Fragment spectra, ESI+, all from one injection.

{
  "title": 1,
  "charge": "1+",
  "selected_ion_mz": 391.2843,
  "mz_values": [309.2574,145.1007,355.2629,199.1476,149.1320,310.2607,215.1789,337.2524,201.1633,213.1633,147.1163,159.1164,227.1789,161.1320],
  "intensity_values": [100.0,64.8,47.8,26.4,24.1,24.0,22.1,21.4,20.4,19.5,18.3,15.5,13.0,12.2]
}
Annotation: 12-Ketolithocholic acid, C24H38O4, [M+H]+, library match (level 2). SMILES CC(CCC(=O)O)C1CCC2C3CCC4CC(O)CCC4(C)C3CC(=O)C12C. Eluted at 344 s.
Fragment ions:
  355.2629 C24H35O2+ (loss of 2 H2O)
  337.2524 C24H33O+ (loss of 3 H2O)
  309.2574 C23H33+ (loss of CH6O4)
  227.1789 C17H23+ (loss of C7H16O4)
  215.1789 C16H23+ (loss of C8H16O4)
  213.1633 C16H21+ (loss of C8H18O4)
  201.1633 C15H21+ (loss of C9H18O4)
  199.1476 C15H19+ (loss of C9H20O4)
  161.1320 C12H17+
  159.1164 C12H15+
  149.1320 C11H17+
  147.1163 C11H15+
  145.1007 C11H13+

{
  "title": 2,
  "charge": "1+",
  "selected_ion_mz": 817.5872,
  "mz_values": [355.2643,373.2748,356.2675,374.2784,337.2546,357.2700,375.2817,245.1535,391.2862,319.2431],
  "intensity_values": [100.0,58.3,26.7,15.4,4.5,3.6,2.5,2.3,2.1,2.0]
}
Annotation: The ion is C48H81O10+. Eluted at 317 s.
Chance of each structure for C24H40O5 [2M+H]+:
  cholic acid, CC(CCC(=O)O)C1CCC2C3C(O)CC4CC(O)CCC4(C)C3CC(O)C12C 0.30
  other 0.70
Fragment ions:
  373.2748 C24H37O3+
  355.2643 C24H35O2+

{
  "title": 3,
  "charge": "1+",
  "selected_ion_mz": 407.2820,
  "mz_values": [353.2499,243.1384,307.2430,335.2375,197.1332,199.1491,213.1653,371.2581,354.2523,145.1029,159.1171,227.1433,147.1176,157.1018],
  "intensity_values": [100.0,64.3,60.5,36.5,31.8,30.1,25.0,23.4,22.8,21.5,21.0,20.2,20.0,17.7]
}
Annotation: Tentative: 3-alpha-7-beta-12-keto (C24H38O5, [M+H]+), CC(CCC(=O)O)C1CCC2C3C(O)CC4CC(O)CCC4(C)C3CC(=O)C12C, or a close isomer. Eluted at 301 s.
Fragment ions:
  371.2581 C24H35O3+ (loss of 2 H2O)
  353.2499 C24H33O2+ (loss of 3 H2O)
  335.2375 C24H31O+ (loss of H8O4)
  307.2430 C23H31+ (loss of CH8O5)
  213.1653 C16H21+ (loss of C8H18O5)
  199.1491 C15H19+
  197.1332 C15H17+
  159.1171 C12H15+
  157.1018 C12H13+
  147.1176 C11H15+

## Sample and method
Sample origin: Acinonyx jubatus
Instrument: maXis
Preparation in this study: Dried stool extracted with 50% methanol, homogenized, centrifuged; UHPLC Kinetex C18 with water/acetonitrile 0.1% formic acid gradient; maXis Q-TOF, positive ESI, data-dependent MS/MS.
Material: feces
Treatment: Special Beef diet
Health: unhealthy (liver necrosis syndrome or other condition)
Dataset: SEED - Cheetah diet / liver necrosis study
